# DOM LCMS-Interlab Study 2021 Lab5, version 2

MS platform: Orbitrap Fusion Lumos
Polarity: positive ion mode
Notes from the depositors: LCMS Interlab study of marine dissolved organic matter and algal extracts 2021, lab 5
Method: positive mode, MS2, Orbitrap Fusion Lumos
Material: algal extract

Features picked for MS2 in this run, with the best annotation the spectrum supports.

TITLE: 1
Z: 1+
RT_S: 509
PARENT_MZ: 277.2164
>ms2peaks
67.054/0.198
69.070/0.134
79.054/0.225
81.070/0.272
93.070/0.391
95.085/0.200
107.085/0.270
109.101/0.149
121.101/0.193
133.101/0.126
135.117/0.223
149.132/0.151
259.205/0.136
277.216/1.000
Ion formula C18H29O2+; adduct and structure open.
Assigned peaks: 67.054 C5H7+ | 69.070 C5H9+ | 79.054 C6H7+ | 81.070 C6H9+ | 93.070 C7H9+ | 95.085 C7H11+ | 107.085 C8H11+ | 109.101 C8H13+ | 121.101 C9H13+ | 133.101 C10H13+ | 135.117 C10H15+ | 149.132 C11H17+ | 259.205 C18H27O+ (loss of H2O) | 277.216 C18H29O2+ precursor

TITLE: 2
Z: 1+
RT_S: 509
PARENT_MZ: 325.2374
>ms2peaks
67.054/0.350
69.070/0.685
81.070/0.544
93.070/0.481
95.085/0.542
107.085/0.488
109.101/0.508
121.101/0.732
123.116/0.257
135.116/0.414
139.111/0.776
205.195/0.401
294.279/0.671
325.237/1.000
Ion formula C19H33O4+; adduct and structure open.
Assigned peaks: 67.054 C5H7+ | 69.070 C5H9+ | 81.070 C6H9+ | 93.070 C7H9+ | 95.085 C7H11+ | 107.085 C8H11+ | 109.101 C8H13+ | 121.101 C9H13+ | 123.116 C9H15+ | 135.116 C10H15+ | 139.111 C9H15O+ | 205.195 C15H25+ | 325.237 C19H33O4+ precursor

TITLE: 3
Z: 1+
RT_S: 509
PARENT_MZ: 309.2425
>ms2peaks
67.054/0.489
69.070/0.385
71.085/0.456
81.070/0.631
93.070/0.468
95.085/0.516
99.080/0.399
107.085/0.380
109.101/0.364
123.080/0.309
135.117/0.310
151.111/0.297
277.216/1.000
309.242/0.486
Ion formula C19H33O3+; adduct and structure open. Likely class: Fatty Acyls.
Assigned peaks: 67.054 C5H7+ | 69.070 C5H9+ | 71.085 C5H11+ | 81.070 C6H9+ | 93.070 C7H9+ | 95.085 C7H11+ | 99.080 C6H11O+ | 107.085 C8H11+ | 109.101 C8H13+ | 123.080 C8H11O+ | 135.117 C10H15+ | 151.111 C10H15O+ | 277.216 C18H29O2+ (loss of CH4O) | 309.242 C19H33O3+ precursor

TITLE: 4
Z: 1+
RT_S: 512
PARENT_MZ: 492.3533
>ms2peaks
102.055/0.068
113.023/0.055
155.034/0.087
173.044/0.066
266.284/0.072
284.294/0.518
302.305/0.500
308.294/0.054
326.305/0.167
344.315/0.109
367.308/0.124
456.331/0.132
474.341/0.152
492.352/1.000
Likely formula C25H49NO8 ([M+H]+, ion C25H50NO8+).
Assigned peaks: 102.055 C4H8NO2+ | 113.023 C5H5O3+ | 155.034 C7H7O4+ | 173.044 C7H9O5+ | 266.284 C18H36N+ | 284.294 C18H38NO+ | 302.305 C18H40NO2+ | 308.294 C20H38NO+ | 326.305 C20H40NO2+ | 344.315 C20H42NO3+ | 456.331 C25H46NO6+ (loss of 2 H2O) | 474.341 C25H48NO7+ (loss of H2O) | 492.352 C25H50NO8+ precursor

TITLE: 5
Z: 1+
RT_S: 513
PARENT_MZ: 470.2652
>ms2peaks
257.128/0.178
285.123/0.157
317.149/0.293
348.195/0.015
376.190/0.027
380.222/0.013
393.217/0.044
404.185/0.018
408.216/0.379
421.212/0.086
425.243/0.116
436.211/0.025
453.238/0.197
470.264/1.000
Ion formula C26H36N3O5+; adduct and structure open.
Assigned peaks: 257.128 C15H17N2O2+ | 285.123 C16H17N2O3+ | 317.149 C17H21N2O4+ | 376.190 C24H26NO3+ (loss of C2H10N2O2) | 393.217 C24H29N2O3+ (loss of C2H7NO2) | 408.216 C25H30NO4+ (loss of CH6N2O) | 421.212 C25H29N2O4+ (loss of CH7NO) | 425.243 C25H33N2O4+ (loss of CH3NO) | 453.238 C26H33N2O5+ (loss of NH3) | 470.264 C26H36N3O5+ precursor

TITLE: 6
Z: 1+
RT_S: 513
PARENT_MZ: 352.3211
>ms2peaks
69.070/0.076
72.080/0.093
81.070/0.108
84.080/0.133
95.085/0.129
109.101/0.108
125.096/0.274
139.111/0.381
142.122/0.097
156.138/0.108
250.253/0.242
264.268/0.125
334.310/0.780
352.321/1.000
Likely formula C22H41NO2 ([M+H]+, ion C22H42NO2+).
Assigned peaks: 69.070 C5H9+ | 72.080 C4H10N+ | 81.070 C6H9+ | 84.080 C5H10N+ | 95.085 C7H11+ | 109.101 C8H13+ | 125.096 C8H13O+ | 139.111 C9H15O+ | 142.122 C8H16NO+ | 156.138 C9H18NO+ | 250.253 C17H32N+ | 264.268 C18H34N+ (loss of C4H8O2) | 334.310 C22H40NO+ (loss of H2O) | 352.321 C22H42NO2+ precursor

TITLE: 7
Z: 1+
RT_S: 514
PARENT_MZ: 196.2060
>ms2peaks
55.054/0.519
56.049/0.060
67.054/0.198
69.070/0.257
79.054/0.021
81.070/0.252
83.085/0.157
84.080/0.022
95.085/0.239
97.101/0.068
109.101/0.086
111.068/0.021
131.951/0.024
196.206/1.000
Ion formula C13H26N+; adduct and structure open.
Assigned peaks: 55.054 C4H7+ | 56.049 C3H6N+ | 67.054 C5H7+ | 69.070 C5H9+ | 79.054 C6H7+ | 81.070 C6H9+ | 83.085 C6H11+ | 84.080 C5H10N+ | 95.085 C7H11+ | 97.101 C7H13+ (loss of C6H13N) | 109.101 C8H13+ (loss of C5H13N) | 196.206 C13H26N+ precursor

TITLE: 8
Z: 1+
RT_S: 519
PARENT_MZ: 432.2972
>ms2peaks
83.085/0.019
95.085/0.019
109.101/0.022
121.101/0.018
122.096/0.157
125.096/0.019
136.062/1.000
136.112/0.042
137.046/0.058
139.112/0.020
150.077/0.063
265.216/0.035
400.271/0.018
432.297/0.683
Likely formula C23H37N5O3 ([M+H]+, ion C23H38N5O3+). Likely class: Imidazopyrimidines.
Assigned peaks: 122.096 C8H12N+ | 136.062 C5H6N5+ | 136.112 C9H14N+ | 137.046 C5H5N4O+ | 150.077 C6H8N5+ | 432.297 C23H38N5O3+ precursor
Ranked candidates for C23H37N5O3 [M+H]+: 0.13 O=C(O)CCCCCCCCCCCCCCCCC(=O)Nc1ncnc2nc[nH]c12 (in silico) | 0.05 9-(6-aminopurin-9-yl)-8-oxooctadecanoic acid, CCCCCCCCCC(C(=O)CCCCCCC(=O)O)n1cnc2c(N)ncnc21 | 0.03 10-(6-aminopurin-9-yl)-8-oxooctadecanoic acid, CCCCCCCCC(CC(=O)CCCCCCC(=O)O)n1cnc2c(N)ncnc21 | 0.79 none of these

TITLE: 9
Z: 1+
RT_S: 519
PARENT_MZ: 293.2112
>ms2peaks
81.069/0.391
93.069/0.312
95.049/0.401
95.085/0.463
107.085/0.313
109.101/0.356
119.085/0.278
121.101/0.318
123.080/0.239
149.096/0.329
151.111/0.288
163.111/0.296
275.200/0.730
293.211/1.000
Ion formula C18H29O3+; adduct and structure open. Likely class: Fatty Acyls.
Assigned peaks: 81.069 C6H9+ | 93.069 C7H9+ | 95.049 C6H7O+ | 95.085 C7H11+ | 107.085 C8H11+ | 109.101 C8H13+ | 119.085 C9H11+ | 121.101 C9H13+ | 123.080 C8H11O+ | 149.096 C10H13O+ | 151.111 C10H15O+ | 163.111 C11H15O+ | 275.200 C18H27O2+ (loss of H2O) | 293.211 C18H29O3+ precursor

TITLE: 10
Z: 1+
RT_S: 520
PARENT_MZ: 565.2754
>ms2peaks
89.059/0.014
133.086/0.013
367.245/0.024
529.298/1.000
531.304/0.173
Unassigned.

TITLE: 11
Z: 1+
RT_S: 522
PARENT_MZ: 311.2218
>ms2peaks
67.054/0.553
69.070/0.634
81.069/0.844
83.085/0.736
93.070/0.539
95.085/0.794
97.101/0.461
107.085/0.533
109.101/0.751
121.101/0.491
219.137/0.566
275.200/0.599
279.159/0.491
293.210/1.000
Ion formula C18H31O4+; adduct and structure open.
Assigned peaks: 67.054 C5H7+ | 69.070 C5H9+ | 81.069 C6H9+ | 83.085 C6H11+ | 93.070 C7H9+ | 95.085 C7H11+ | 97.101 C7H13+ | 107.085 C8H11+ | 109.101 C8H13+ | 121.101 C9H13+ | 275.200 C18H27O2+ (loss of 2 H2O) | 293.210 C18H29O3+ (loss of H2O)

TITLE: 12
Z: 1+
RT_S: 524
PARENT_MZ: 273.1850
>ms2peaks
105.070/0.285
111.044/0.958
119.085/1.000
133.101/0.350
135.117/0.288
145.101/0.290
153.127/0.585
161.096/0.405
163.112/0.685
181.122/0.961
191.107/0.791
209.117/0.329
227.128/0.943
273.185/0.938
Ion formula C18H25O2+; adduct and structure open.
Assigned peaks: 105.070 C8H9+ | 111.044 C6H7O2+ | 119.085 C9H11+ | 133.101 C10H13+ | 135.117 C10H15+ | 145.101 C11H13+ | 153.127 C10H17O+ | 161.096 C11H13O+ | 163.112 C11H15O+ | 181.122 C11H17O2+ (loss of C7H8) | 191.107 C12H15O2+ (loss of C6H10) | 273.185 C18H25O2+ precursor

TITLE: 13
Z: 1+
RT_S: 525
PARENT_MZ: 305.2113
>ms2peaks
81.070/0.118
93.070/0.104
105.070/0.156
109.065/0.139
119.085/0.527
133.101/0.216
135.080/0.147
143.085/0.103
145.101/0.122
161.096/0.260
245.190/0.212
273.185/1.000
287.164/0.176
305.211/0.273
Ion formula C19H29O3+; adduct and structure open.
Assigned peaks: 81.070 C6H9+ | 93.070 C7H9+ | 105.070 C8H9+ | 109.065 C7H9O+ | 119.085 C9H11+ | 133.101 C10H13+ | 135.080 C9H11O+ | 143.085 C11H11+ | 145.101 C11H13+ | 161.096 C11H13O+ | 245.190 C17H25O+ (loss of C2H4O2) | 273.185 C18H25O2+ (loss of CH4O) | 305.211 C19H29O3+ precursor
Ranked candidates for C19H28O3 [M+H]+: 0.12 CCC=CC=C1C(=O)C=CC1CCCCCCCC(=O)OC | 0.88 none of these

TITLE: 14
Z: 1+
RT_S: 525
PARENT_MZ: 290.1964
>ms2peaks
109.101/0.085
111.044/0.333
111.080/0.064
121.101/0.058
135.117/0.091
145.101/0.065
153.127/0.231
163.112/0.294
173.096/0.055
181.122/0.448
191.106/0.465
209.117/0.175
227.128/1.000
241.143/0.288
Level 3: related to the [M+NH4]+ ion of 4-Oxododecanedioic acid, O=C(O)CCCCCCCC(=O)CCC(=O)O, with +C2H4 (+28.0313 Da). That gives C14H24O5 ([M+NH4]+). Reads as C2H4 more (chain two carbons longer, or two methyls). The scaffold is a hypothesis.
Assigned peaks: 109.101 C8H13+ | 111.044 C6H7O2+ | 111.080 C7H11O+ | 121.101 C9H13+ | 135.117 C10H15+ | 145.101 C11H13+ | 153.127 C10H17O+ | 163.112 C11H15O+ | 173.096 C12H13O+ | 181.122 C11H17O2+ | 191.106 C12H15O2+ (loss of C2H13NO3) | 209.117 C12H17O3+ (loss of C2H11NO2) | 227.128 C12H19O4+ (loss of C2H9NO)

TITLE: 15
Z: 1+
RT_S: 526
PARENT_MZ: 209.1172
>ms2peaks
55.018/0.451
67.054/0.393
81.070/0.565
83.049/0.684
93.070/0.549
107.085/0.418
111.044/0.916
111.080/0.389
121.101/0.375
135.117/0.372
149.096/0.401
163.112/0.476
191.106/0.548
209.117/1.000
Level 3: related to the [M+H-H2O]+ ion of 5-(6-Methyl-6-hydroxyheptyl)furan-2(5H)-one, CC(C)(O)CCCCCC1C=CC(=O)O1, with +O -H2 (+13.9793 Da). That gives C12H17O3+. The formula is firmer than the structure. Possibly an in-source product of 14.
Assigned peaks: 55.018 C3H3O+ | 67.054 C5H7+ | 81.070 C6H9+ | 83.049 C5H7O+ | 93.070 C7H9+ | 107.085 C8H11+ | 111.044 C6H7O2+ (loss of C6H10O) | 111.080 C7H11O+ (loss of C5H6O2) | 121.101 C9H13+ (loss of C3H4O3) | 135.117 C10H15+ (loss of C2H2O3) | 149.096 C10H13O+ (loss of C2H4O2) | 163.112 C11H15O+ (loss of CH2O2) | 191.106 C12H15O2+ (loss of H2O) | 209.117 C12H17O3+ precursor

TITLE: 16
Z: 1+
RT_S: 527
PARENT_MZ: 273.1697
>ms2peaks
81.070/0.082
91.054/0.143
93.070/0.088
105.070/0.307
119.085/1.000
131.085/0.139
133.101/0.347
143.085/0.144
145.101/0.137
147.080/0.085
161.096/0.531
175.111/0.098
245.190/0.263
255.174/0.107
Ion formula C14H25O5+; adduct and structure open.
Assigned peaks: 81.070 C6H9+ | 91.054 C7H7+ | 93.070 C7H9+ | 105.070 C8H9+ | 119.085 C9H11+ | 131.085 C10H11+ | 133.101 C10H13+ | 143.085 C11H11+ | 145.101 C11H13+ | 147.080 C10H11O+ | 161.096 C11H13O+ | 175.111 C12H15O+ (loss of C2H10O4)

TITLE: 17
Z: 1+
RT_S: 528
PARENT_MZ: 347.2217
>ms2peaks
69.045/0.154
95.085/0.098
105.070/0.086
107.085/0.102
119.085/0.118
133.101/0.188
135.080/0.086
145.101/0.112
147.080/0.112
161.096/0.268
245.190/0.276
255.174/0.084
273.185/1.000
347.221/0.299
Ion formula C21H31O4+; adduct and structure open.
Assigned peaks: 95.085 C7H11+ | 105.070 C8H9+ | 107.085 C8H11+ | 119.085 C9H11+ | 133.101 C10H13+ | 135.080 C9H11O+ | 145.101 C11H13+ | 147.080 C10H11O+ | 161.096 C11H13O+ | 245.190 C17H25O+ | 255.174 C18H23O+ (loss of C3H8O3) | 273.185 C18H25O2+ (loss of C3H6O2) | 347.221 C21H31O4+ precursor

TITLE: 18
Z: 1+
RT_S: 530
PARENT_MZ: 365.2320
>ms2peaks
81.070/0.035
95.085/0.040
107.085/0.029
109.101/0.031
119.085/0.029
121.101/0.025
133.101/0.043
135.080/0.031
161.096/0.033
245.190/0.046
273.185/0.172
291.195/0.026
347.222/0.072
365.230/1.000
Ion formula C21H33O5+; adduct and structure open.
Assigned peaks: 81.070 C6H9+ | 95.085 C7H11+ | 107.085 C8H11+ | 109.101 C8H13+ | 119.085 C9H11+ | 121.101 C9H13+ | 133.101 C10H13+ | 135.080 C9H11O+ | 161.096 C11H13O+ | 245.190 C17H25O+ | 273.185 C18H25O2+ (loss of C3H8O3) | 291.195 C18H27O3+ (loss of C3H6O2) | 347.222 C21H31O4+ (loss of H2O) | 365.230 C21H33O5+ precursor

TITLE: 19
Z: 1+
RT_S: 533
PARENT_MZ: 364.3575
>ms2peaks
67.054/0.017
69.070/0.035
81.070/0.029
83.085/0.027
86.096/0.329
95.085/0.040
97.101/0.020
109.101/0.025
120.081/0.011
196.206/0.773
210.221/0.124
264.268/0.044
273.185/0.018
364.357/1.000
Ion formula probably C24H46NO+.
Assigned peaks: 69.070 C5H9+ | 86.096 C5H12N+ | 95.085 C7H11+ | 196.206 C13H26N+ | 210.221 C14H28N+ | 264.268 C18H34N+ | 364.357 C24H46NO+ precursor

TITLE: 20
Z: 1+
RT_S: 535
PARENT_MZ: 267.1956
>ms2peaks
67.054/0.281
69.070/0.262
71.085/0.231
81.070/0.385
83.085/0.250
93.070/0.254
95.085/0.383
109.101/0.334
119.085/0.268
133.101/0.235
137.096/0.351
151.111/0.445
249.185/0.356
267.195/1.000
Ion formula C16H27O3+; adduct and structure open.
Assigned peaks: 67.054 C5H7+ | 69.070 C5H9+ | 71.085 C5H11+ | 81.070 C6H9+ | 83.085 C6H11+ | 93.070 C7H9+ | 95.085 C7H11+ | 109.101 C8H13+ | 119.085 C9H11+ | 133.101 C10H13+ | 137.096 C9H13O+ | 151.111 C10H15O+ | 249.185 C16H25O2+ (loss of H2O) | 267.195 C16H27O3+ precursor

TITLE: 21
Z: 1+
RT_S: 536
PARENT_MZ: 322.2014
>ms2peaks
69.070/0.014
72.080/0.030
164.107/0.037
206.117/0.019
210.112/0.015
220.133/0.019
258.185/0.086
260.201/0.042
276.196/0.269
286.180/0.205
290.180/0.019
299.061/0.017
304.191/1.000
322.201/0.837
Likely formula C18H27NO4 ([M+H]+, ion C18H28NO4+).
Assigned peaks: 258.185 C17H24NO+ (loss of CH2O2 + H2O) | 260.201 C17H26NO+ (loss of CH2O3) | 276.196 C17H26NO2+ (loss of CH2O2) | 286.180 C18H24NO2+ (loss of 2 H2O) | 304.191 C18H26NO3+ (loss of H2O) | 322.201 C18H28NO4+ precursor

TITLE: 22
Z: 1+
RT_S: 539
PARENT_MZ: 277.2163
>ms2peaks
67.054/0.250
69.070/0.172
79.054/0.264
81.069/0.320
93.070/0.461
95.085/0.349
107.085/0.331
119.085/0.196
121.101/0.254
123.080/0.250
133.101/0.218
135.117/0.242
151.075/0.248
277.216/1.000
Ion formula C18H29O2+; adduct and structure open.
Assigned peaks: 67.054 C5H7+ | 69.070 C5H9+ | 79.054 C6H7+ | 81.069 C6H9+ | 93.070 C7H9+ | 95.085 C7H11+ | 107.085 C8H11+ | 119.085 C9H11+ | 121.101 C9H13+ | 123.080 C8H11O+ | 133.101 C10H13+ | 135.117 C10H15+ | 151.075 C9H11O2+ | 277.216 C18H29O2+ precursor

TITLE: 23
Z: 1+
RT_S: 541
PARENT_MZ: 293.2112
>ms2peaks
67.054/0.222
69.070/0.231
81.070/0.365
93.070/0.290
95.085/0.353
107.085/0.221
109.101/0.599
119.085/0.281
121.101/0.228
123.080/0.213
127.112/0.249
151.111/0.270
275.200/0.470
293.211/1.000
Ion formula C18H29O3+; adduct and structure open. Likely class: Fatty Acyls. Possibly formed in the source.
Assigned peaks: 67.054 C5H7+ | 69.070 C5H9+ | 81.070 C6H9+ | 93.070 C7H9+ | 95.085 C7H11+ | 107.085 C8H11+ | 109.101 C8H13+ | 119.085 C9H11+ | 121.101 C9H13+ | 123.080 C8H11O+ | 127.112 C8H15O+ | 151.111 C10H15O+ | 275.200 C18H27O2+ (loss of H2O) | 293.211 C18H29O3+ precursor

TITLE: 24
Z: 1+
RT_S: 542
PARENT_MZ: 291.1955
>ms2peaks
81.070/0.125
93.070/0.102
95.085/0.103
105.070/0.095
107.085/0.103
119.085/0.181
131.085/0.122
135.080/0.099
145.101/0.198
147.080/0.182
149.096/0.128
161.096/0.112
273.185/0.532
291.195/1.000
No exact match. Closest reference: FA 18:2;O3 ([M+H-2H2O]+ 293.2111), shifted by -2.0157 (-H2). That gives C18H27O3+. The link is tentative.
Assigned peaks: 81.070 C6H9+ | 93.070 C7H9+ | 95.085 C7H11+ | 105.070 C8H9+ | 107.085 C8H11+ | 119.085 C9H11+ | 131.085 C10H11+ | 135.080 C9H11O+ | 145.101 C11H13+ | 147.080 C10H11O+ | 149.096 C10H13O+ | 161.096 C11H13O+ | 273.185 C18H25O2+ (loss of H2O) | 291.195 C18H27O3+ precursor

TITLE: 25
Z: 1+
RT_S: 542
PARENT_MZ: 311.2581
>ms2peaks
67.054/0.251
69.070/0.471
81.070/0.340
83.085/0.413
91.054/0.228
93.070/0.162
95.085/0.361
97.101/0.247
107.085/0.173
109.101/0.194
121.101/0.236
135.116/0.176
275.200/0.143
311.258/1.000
Ion formula C19H35O3+; adduct and structure open. Likely class: Glycerolipids.
Assigned peaks: 67.054 C5H7+ | 69.070 C5H9+ | 81.070 C6H9+ | 83.085 C6H11+ | 91.054 C7H7+ | 93.070 C7H9+ | 95.085 C7H11+ | 97.101 C7H13+ | 107.085 C8H11+ | 109.101 C8H13+ | 121.101 C9H13+ | 135.116 C10H15+ | 311.258 C19H35O3+ precursor

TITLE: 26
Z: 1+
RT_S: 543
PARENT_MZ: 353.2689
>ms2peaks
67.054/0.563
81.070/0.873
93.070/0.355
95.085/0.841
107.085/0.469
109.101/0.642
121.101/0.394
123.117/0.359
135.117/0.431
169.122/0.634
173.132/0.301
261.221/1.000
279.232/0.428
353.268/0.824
[M+H]+ of MG 18:3, C21H36O4.
Assigned peaks: 67.054 C5H7+ | 81.070 C6H9+ | 93.070 C7H9+ | 95.085 C7H11+ | 107.085 C8H11+ | 109.101 C8H13+ | 121.101 C9H13+ | 123.117 C9H15+ | 135.117 C10H15+ | 169.122 C10H17O2+ | 173.132 C13H17+ | 261.221 C18H29O+ (loss of C3H8O3) | 279.232 C18H31O2+ (loss of C3H6O2) | 353.268 C21H37O4+ precursor

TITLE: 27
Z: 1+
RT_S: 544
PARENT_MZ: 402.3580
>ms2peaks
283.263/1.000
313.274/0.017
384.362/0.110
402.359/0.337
Ion formula C23H48NO4+; adduct and structure open.
Assigned peaks: 283.263 C18H35O2+ | 402.359 C23H48NO4+ precursor

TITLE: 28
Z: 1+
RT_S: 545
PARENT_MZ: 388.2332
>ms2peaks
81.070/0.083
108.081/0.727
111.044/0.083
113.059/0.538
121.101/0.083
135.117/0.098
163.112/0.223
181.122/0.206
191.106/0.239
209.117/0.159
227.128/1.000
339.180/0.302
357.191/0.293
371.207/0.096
Ion formula C19H34NO7+; adduct and structure open.
Assigned peaks: 81.070 C6H9+ | 111.044 C6H7O2+ | 113.059 C6H9O2+ | 121.101 C9H13+ | 135.117 C10H15+ | 163.112 C11H15O+ | 181.122 C11H17O2+ | 191.106 C12H15O2+ | 209.117 C12H17O3+ | 227.128 C12H19O4+ | 339.180 C18H27O6+ (loss of CH7NO) | 357.191 C18H29O7+ (loss of CH5N) | 371.207 C19H31O7+ (loss of NH3)

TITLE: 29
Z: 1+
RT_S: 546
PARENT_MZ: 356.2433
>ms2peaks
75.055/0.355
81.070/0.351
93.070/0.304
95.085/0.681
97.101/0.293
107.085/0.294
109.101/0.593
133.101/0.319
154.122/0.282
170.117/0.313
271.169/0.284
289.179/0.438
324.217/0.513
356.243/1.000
Ion formula C19H34NO5+; adduct and structure open.
Assigned peaks: 81.070 C6H9+ | 93.070 C7H9+ | 95.085 C7H11+ | 97.101 C7H13+ | 107.085 C8H11+ | 109.101 C8H13+ | 133.101 C10H13+ | 154.122 C9H16NO+ | 170.117 C9H16NO2+ | 271.169 C18H23O2+ (loss of CH11NO3) | 289.179 C18H25O3+ (loss of CH9NO2) | 324.217 C18H30NO4+ (loss of CH4O) | 356.243 C19H34NO5+ precursor

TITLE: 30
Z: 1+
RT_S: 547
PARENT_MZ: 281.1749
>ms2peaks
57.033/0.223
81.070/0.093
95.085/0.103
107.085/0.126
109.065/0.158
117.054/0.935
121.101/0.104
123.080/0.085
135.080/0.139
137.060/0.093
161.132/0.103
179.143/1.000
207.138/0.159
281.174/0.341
Ion formula C16H25O4+; adduct and structure open.
Assigned peaks: 57.033 C3H5O+ | 81.070 C6H9+ | 95.085 C7H11+ | 107.085 C8H11+ | 109.065 C7H9O+ | 117.054 C5H9O3+ | 121.101 C9H13+ | 123.080 C8H11O+ | 135.080 C9H11O+ | 137.060 C8H9O2+ | 161.132 C12H17+ | 179.143 C12H19O+ | 207.138 C13H19O2+ (loss of C3H6O2) | 281.174 C16H25O4+ precursor

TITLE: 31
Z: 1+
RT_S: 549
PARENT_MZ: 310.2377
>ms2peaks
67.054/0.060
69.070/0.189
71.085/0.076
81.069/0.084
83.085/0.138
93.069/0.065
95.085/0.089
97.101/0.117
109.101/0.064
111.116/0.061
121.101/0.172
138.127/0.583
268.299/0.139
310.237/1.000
Ion formula C18H32NO3+; adduct and structure open.
Assigned peaks: 67.054 C5H7+ | 69.070 C5H9+ | 71.085 C5H11+ | 81.069 C6H9+ | 83.085 C6H11+ | 93.069 C7H9+ | 95.085 C7H11+ | 97.101 C7H13+ | 109.101 C8H13+ | 111.116 C8H15+ | 121.101 C9H13+ | 138.127 C9H16N+ | 310.237 C18H32NO3+ precursor

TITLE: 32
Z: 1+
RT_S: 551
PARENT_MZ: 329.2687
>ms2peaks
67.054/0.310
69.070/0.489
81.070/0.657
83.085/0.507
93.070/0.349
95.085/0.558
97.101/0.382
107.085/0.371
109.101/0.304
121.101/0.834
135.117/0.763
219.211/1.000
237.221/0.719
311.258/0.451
Ion formula C19H37O4+; adduct and structure open. Likely class: Glycerolipids.
Assigned peaks: 67.054 C5H7+ | 69.070 C5H9+ | 81.070 C6H9+ | 83.085 C6H11+ | 93.070 C7H9+ | 95.085 C7H11+ | 97.101 C7H13+ | 107.085 C8H11+ | 109.101 C8H13+ | 121.101 C9H13+ | 135.117 C10H15+ | 219.211 C16H27+ | 237.221 C16H29O+ (loss of C3H8O3) | 311.258 C19H35O3+ (loss of H2O)

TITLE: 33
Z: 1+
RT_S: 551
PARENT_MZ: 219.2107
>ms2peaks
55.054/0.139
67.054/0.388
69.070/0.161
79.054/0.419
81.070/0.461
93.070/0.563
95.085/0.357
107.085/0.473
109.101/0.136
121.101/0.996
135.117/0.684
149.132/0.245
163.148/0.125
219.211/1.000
Ion formula C16H27+; adduct and structure open. Possibly formed in the source. May be an in-source fragment of 32.
Assigned peaks: 55.054 C4H7+ | 67.054 C5H7+ | 69.070 C5H9+ | 79.054 C6H7+ | 81.070 C6H9+ | 93.070 C7H9+ | 95.085 C7H11+ | 107.085 C8H11+ | 109.101 C8H13+ | 121.101 C9H13+ (loss of C7H14) | 135.117 C10H15+ (loss of C6H12) | 149.132 C11H17+ (loss of C5H10) | 163.148 C12H19+ (loss of C4H8) | 219.211 C16H27+ precursor
